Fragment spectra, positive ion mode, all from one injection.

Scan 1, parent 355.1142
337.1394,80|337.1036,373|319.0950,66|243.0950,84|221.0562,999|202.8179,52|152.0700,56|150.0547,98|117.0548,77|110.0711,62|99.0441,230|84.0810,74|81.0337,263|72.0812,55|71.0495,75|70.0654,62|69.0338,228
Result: C15H19N2O8+; most likely C15H18N2O8 as [M+H]+. No structure assigned. Confidence 0.94. Observed at 62 s.
Peak formulas, by exact mass: 337.1036: C15H17N2O7+ (H2O lost) | 221.0562: C10H9N2O4+ | 152.0700: C8H10NO2+ | 150.0547: C8H8NO2+ | 117.0548: C5H9O3+ | 99.0441: C5H7O2+ | 84.0810: C5H10N+ | 81.0337: C5H5O+ | 72.0812: C4H10N+ | 71.0495: C4H7O+ | 70.0654: C4H8N+ | 69.0338: C4H5O+

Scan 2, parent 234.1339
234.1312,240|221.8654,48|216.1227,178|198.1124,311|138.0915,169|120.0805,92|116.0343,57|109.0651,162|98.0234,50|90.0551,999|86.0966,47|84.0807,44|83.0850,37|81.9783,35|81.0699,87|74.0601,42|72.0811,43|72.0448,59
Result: C10H20NO5+; most likely C10H19NO5 as [M+H]+. No structure assigned. Confidence 0.98. Observed at 70 s.
Ranked candidates for C10H19NO5 [M+H]+: CC(O)C(C)(C)C(O)C(=O)NCCC(=O)O: 0.20 | CCC(C)(CO)C(O)C(=O)NCCC(=O)O (in silico): 0.10 | CC(C)(CCO)C(O)C(=O)NCCC(=O)O: 0.03 | other: 0.67
Peak formulas, by exact mass: 234.1312: C10H20NO5+ (precursor) | 216.1227: C10H18NO4+ (H2O lost) | 198.1124: C10H16NO3+ (2 H2O lost) | 138.0915: C8H12NO+ (C2H8O4 lost) | 120.0805: C8H10N+ | 116.0343: C4H6NO3+ | 109.0651: C7H9O+ | 98.0234: C4H4NO2+ | 90.0551: C3H8NO2+ | 86.0966: C5H12N+ | 84.0807: C5H10N+ | 81.0699: C6H9+ | 74.0601: C3H8NO+ | 72.0811: C4H10N+ | 72.0448: C3H6NO+

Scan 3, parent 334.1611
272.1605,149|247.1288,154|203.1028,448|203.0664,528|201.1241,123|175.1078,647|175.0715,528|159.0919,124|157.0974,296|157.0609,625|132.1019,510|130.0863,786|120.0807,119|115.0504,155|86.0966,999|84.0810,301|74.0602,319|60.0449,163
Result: C13H24N3O7+; most likely C13H23N3O7 as [M+H]+. No structure assigned. Confidence 0.98. Observed at 65 s.
Peak formulas, by exact mass: 272.1605: C12H22N3O4+ (CH2O3 lost) | 247.1288: C10H19N2O5+ (C3H5NO2 lost) | 203.1028: C8H15N2O4+ | 203.0664: C7H11N2O5+ | 201.1241: C9H17N2O3+ | 175.1078: C7H15N2O3+ | 175.0715: C6H11N2O4+ | 159.0919: C10H11N2+ | 157.0974: C7H13N2O2+ | 157.0609: C6H9N2O3+ | 132.1019: C6H14NO2+ | 130.0863: C6H12NO2+ | 120.0807: C8H10N+ | 115.0504: C4H7N2O2+ | 86.0966: C5H12N+ | 84.0810: C5H10N+ | 74.0602: C3H8NO+ | 60.0449: C2H6NO+

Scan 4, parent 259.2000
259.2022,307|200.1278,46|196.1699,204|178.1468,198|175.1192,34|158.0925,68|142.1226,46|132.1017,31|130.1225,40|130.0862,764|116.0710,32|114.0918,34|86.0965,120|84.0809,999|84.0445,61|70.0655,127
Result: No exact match. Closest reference: Lys-C8:0, CCCCCCCC(=O)NC(CCCCN)C(=O)O ([M+H]+ 273.2173), shifted by -14.0157 (-CH2). 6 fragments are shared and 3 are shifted. Formula C13H26N2O3, [M+H]+. The formula is firmer than the structure. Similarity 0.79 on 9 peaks. Observed at 49 s.
Peak formulas, by exact mass: 259.2022: C13H27N2O3+ (precursor) | 196.1699: C12H22NO+ (CH5NO2 lost) | 130.1225: C7H16NO+ | 130.0862: C6H12NO2+ | 116.0710: C5H10NO2+ | 86.0965: C5H12N+ | 84.0809: C5H10N+ | 84.0445: C4H6NO+ | 70.0655: C4H8N+

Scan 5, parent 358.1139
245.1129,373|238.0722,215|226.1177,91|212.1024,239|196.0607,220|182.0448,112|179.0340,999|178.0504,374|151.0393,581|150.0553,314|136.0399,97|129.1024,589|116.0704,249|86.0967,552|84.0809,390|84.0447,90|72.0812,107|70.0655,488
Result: Composition C15H20NO9+; not identified further. Likely class: Carboxylic acids and derivatives. Confidence 1.00. Observed at 55 s.
Peak formulas, by exact mass: 238.0722: C11H12NO5+ | 196.0607: C9H10NO4+ | 182.0448: C8H8NO4+ | 179.0340: C9H7O4+ | 178.0504: C9H8NO3+ | 151.0393: C8H7O3+ | 150.0553: C8H8NO2+ | 136.0399: C7H6NO2+ | 116.0704: C5H10NO2+ | 86.0967: C5H12N+ | 84.0809: C5H10N+ | 84.0447: C4H6NO+ | 72.0812: C4H10N+ | 70.0655: C4H8N+

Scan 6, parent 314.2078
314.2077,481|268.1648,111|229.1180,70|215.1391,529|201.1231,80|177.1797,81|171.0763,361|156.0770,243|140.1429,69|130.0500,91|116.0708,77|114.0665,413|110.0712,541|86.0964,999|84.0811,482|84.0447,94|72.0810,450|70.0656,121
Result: Composition C15H28N3O4+; not identified further. Confidence 0.99. Observed at 46 s.
Peak formulas, by exact mass: 314.2077: C15H28N3O4+ (precursor) | 268.1648: C13H22N3O3+ (C2H6O lost) | 229.1180: C10H17N2O4+ (C5H11N lost) | 215.1391: C10H19N2O3+ (C5H9NO lost) | 201.1231: C9H17N2O3+ | 171.0763: C7H11N2O3+ | 156.0770: C6H10N3O2+ | 140.1429: C9H18N+ | 130.0500: C5H8NO3+ | 114.0665: C4H8N3O+ | 110.0712: C5H8N3+ | 86.0964: C5H12N+ | 84.0811: C5H10N+ | 84.0447: C4H6NO+ | 72.0810: C4H10N+ | 70.0656: C4H8N+

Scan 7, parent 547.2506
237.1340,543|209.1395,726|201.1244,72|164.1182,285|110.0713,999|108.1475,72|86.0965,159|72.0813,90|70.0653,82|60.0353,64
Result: Composition C25H35N6O8+; not identified further. Confidence 0.99. Observed at 46 s.
Peak formulas, by exact mass: 209.1395: C10H17N4O+ | 201.1244: C9H17N2O3+ | 164.1182: C9H14N3+ | 110.0713: C5H8N3+ | 86.0965: C5H12N+ | 72.0813: C4H10N+ | 70.0653: C4H8N+

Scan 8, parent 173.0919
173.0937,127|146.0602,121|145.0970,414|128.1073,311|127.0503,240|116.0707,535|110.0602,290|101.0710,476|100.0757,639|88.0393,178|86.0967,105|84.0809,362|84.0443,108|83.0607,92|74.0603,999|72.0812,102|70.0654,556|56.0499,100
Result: Composition C7H13N2O3+; not identified further. Confidence 1.00. Observed at 59 s.
Peak formulas, by exact mass: 173.0937: C7H13N2O3+ (precursor) | 145.0970: C6H13N2O2+ (CO lost) | 127.0503: C5H7N2O2+ (C2H6O lost) | 116.0707: C5H10NO2+ (C2H3NO lost) | 110.0602: C6H8NO+ (CH5NO2 lost) | 101.0710: C4H9N2O+ (C3H4O2 lost) | 100.0757: C5H10NO+ (C2H3NO2 lost) | 88.0393: C3H6NO2+ (C4H7NO lost) | 86.0967: C5H12N+ (C2HNO3 lost) | 84.0809: C5H10N+ (C2H3NO3 lost) | 84.0443: C4H6NO+ (C3H7NO2 lost) | 83.0607: C4H7N2+ (C3H6O3 lost) | 74.0603: C3H8NO+ (C4H5NO2 lost) | 72.0812: C4H10N+ | 70.0654: C4H8N+ | 56.0499: C3H6N+

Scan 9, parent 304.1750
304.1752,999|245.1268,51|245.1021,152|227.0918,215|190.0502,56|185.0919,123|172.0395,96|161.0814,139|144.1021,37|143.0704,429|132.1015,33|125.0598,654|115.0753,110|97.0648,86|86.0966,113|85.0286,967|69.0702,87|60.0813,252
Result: Lipid: CAR 7:1;O2 (C14H25NO6, [M+H]+). The places of the oxygens and of any double bond are not determined. Observed at 55 s.
Peak formulas, by exact mass: 304.1752: C14H26NO6+ (precursor) | 245.1021: C11H17O6+ (C3H9N lost) | 227.0918: C11H15O5+ (C3H11NO lost) | 161.0814: C7H13O4+ | 143.0704: C7H11O3+ | 125.0598: C7H9O2+ | 115.0753: C6H11O2+ | 97.0648: C6H9O+ | 86.0966: C5H12N+ | 85.0286: C4H5O2+ | 69.0702: C5H9+ | 60.0813: C3H10N+

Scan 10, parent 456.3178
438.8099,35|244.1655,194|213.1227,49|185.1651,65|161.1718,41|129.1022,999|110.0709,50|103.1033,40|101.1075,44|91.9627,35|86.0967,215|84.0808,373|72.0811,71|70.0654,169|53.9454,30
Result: C22H42N5O5+; most likely C22H41N5O5 as [M+H]+. No structure assigned. Confidence 0.99. Observed at 44 s.
Ranked candidates for C22H41N5O5 [M+H]+: CCC(C)C(N)C(=O)NC(C(=O)NC(CCCCN)C(=O)N1CCCC1C(=O)O)C(C)C (in silico): 0.18 | other: 0.82
Peak formulas, by exact mass: 244.1655: C11H22N3O3+ | 213.1227: C10H17N2O3+ | 185.1651: C10H21N2O+ | 129.1022: C6H13N2O+ | 110.0709: C5H8N3+ | 101.1075: C5H13N2+ | 86.0967: C5H12N+ | 84.0808: C5H10N+ | 72.0811: C4H10N+ | 70.0654: C4H8N+

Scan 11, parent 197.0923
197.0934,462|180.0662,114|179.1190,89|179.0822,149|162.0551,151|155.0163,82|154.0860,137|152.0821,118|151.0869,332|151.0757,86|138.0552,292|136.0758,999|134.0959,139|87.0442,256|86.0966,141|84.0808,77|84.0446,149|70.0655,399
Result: Composition C9H13N2O3+; not identified further. Confidence 1.00. Observed at 54 s.
Peak formulas, by exact mass: 197.0934: C9H13N2O3+ (precursor) | 180.0662: C9H10NO3+ (NH3 lost) | 179.0822: C9H11N2O2+ (H2O lost) | 162.0551: C9H8NO2+ (H2O + NH3 lost) | 154.0860: C8H12NO2+ (HNCO lost) | 151.0869: C8H11N2O+ (CH2O2 lost) | 138.0552: C7H8NO2+ (C2H5NO lost) | 136.0758: C8H10NO+ (CH3NO2 lost) | 87.0442: C4H7O2+ | 84.0808: C5H10N+ | 84.0446: C4H6NO+ | 70.0655: C4H8N+

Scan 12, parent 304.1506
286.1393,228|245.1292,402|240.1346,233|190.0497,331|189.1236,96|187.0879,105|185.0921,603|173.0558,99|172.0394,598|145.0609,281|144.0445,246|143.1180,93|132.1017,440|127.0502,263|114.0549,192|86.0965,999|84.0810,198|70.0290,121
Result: C12H22N3O6+; most likely C12H21N3O6 as [M+H]+. No structure assigned. Confidence 0.99. Observed at 49 s.
Ranked candidates for C12H21N3O6 [M+H]+: Asp-Gly-Leu, CC(C)CC(NC(=O)CNC(=O)C(N)CC(=O)O)C(=O)O: 0.09 | Asp-Gly-Ile, CCC(C)C(NC(=O)CNC(=O)C(N)CC(=O)O)C(=O)O: 0.08 | Gly-Asp-Leu, CC(C)CC(NC(=O)C(CC(=O)O)NC(=O)CN)C(=O)O: 0.03 | other: 0.80
Peak formulas, by exact mass: 286.1393: C12H20N3O5+ (H2O lost) | 240.1346: C11H18N3O3+ (CH2O2 + H2O lost) | 190.0497: C10H8NO3+ | 189.1236: C8H17N2O3+ | 185.0921: C8H13N2O3+ | 173.0558: C6H9N2O4+ | 172.0394: C10H6NO2+ | 145.0609: C5H9N2O3+ | 144.0445: C9H6NO+ | 143.1180: C7H15N2O+ | 132.1017: C6H14NO2+ | 127.0502: C5H7N2O2+ | 114.0549: C5H8NO2+ | 86.0965: C5H12N+ | 84.0810: C5H10N+ | 70.0290: C3H4NO+

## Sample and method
Source: Mus musculus
MS platform: Q Exactive
Sample metadata: method: C18 reverse phase, positive mode, Q Exactive; latitude and longitude as deposited: 40.10 N, 107.25 W; treatment: heat-killed Mycobacterium vaccae immunization (vs vehicle); material: feces; social defeat: SHC; strain: C57BL/6N; setting: normal light:dark cycle; time: day 48
Title: ONR Primary - Stool
MassIVE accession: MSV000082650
